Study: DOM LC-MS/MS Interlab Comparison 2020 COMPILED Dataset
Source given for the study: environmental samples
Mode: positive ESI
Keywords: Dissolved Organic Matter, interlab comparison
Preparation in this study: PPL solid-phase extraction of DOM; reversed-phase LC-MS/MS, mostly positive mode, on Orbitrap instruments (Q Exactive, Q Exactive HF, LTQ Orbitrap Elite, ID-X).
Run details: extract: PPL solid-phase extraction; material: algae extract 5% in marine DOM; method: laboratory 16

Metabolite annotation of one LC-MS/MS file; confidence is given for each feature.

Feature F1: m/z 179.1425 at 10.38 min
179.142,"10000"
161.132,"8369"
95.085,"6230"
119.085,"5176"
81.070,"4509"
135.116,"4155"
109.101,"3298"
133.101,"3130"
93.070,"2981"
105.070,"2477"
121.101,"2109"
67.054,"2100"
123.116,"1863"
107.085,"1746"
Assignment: Ion formula C12H19O+; adduct and structure open. Confidence 1.00.
Fragment ions: 179.142 = precursor | 161.132 = C12H17+ (H2O lost) | 135.116 = C10H15+ (C2H4O lost) | 133.101 = C10H13+ (C2H6O lost) | 123.116 = C9H15+ (C3H4O lost) | 121.101 = C9H13+ (C3H6O lost) | 119.085 = C9H11+ (C3H8O lost) | 109.101 = C8H13+ (C4H6O lost) | 107.085 = C8H11+ (C4H8O lost) | 105.070 = C8H9+ (C4H10O lost) | 95.085 = C7H11+ (C5H8O lost) | 93.070 = C7H9+ (C5H10O lost) | 81.070 = C6H9+ (C6H10O lost) | 67.054 = C5H7+ (C7H12O lost)

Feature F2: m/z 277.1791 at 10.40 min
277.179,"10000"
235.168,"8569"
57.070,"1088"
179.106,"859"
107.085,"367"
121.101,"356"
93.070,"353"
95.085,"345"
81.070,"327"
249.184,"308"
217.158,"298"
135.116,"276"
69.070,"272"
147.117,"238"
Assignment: Ion formula C17H25O3+; adduct and structure open. Confidence 1.00.
Fragment ions: 277.179 = precursor | 235.168 = C15H23O2+ (C2H2O lost) | 179.106 = C11H15O2+ (C6H10O lost) | 121.101 = C9H13+ (C8H12O3 lost) | 107.085 = C8H11+ (C9H14O3 lost) | 95.085 = C7H11+ (C10H14O3 lost) | 93.070 = C7H9+ (C10H16O3 lost) | 57.070 = C4H9+

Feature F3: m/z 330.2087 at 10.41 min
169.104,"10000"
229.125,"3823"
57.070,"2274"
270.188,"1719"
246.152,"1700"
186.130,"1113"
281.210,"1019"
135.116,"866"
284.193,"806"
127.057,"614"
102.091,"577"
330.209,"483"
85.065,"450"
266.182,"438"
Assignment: Likely formula C17H31NO3S ([M+H]+, ion C17H32NO3S+). Class: Carboxylic acids and derivatives. Confidence 0.90.
Fragment ions: 330.209 = precursor | 281.210 = C17H29O3+ (H3NS lost) | 270.188 = C15H28NOS+ (C2H4O2 lost) | 246.152 = C12H24NO2S+ (C5H8O lost) | 229.125 = C12H21O2S+ (C5H11NO lost) | 186.130 = C10H20NS+ (C7H12O3 lost) | 169.104 = C10H17S+ (C7H15NO3 lost) | 135.116 = C10H15+ (C7H17NO3S lost) | 127.057 = C7H11S+ | 102.091 = C5H12NO+ | 85.065 = C5H9O+ | 57.070 = C4H9+

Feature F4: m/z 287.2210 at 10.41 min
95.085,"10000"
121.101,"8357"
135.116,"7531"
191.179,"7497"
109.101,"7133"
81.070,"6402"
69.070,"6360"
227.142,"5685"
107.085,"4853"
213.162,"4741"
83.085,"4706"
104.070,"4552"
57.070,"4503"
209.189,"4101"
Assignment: Likely formula C16H30O4 ([M+H]+, ion C16H31O4+). Confidence 0.96.
Fragment ions: 209.189 = C14H25O+ (C2H6O3 lost) | 191.179 = C14H23+ (C2H8O4 lost) | 135.116 = C10H15+ (C6H16O4 lost) | 121.101 = C9H13+ (C7H18O4 lost) | 109.101 = C8H13+ (C8H18O4 lost) | 107.085 = C8H11+ (C8H20O4 lost) | 95.085 = C7H11+ (C9H20O4 lost) | 83.085 = C6H11+ | 81.070 = C6H9+ | 69.070 = C5H9+ | 57.070 = C4H9+

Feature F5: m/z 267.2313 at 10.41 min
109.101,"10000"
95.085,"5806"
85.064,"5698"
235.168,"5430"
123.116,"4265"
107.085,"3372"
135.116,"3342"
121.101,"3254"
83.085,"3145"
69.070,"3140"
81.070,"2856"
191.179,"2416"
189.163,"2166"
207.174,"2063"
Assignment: Likely formula C17H30O2 ([M+H]+, ion C17H31O2+). Confidence 0.88.
Fragment ions: 207.174 = C14H23O+ (C3H8O lost) | 191.179 = C14H23+ (C3H8O2 lost) | 189.163 = C14H21+ (C3H10O2 lost) | 135.116 = C10H15+ (C7H16O2 lost) | 123.116 = C9H15+ (C8H16O2 lost) | 121.101 = C9H13+ (C8H18O2 lost) | 109.101 = C8H13+ (C9H18O2 lost) | 107.085 = C8H11+ (C9H20O2 lost) | 95.085 = C7H11+ (C10H20O2 lost) | 85.064 = C5H9O+ (C12H22O lost) | 83.085 = C6H11+ (C11H20O2 lost) | 81.070 = C6H9+ (C11H22O2 lost) | 69.070 = C5H9+ (C12H22O2 lost)
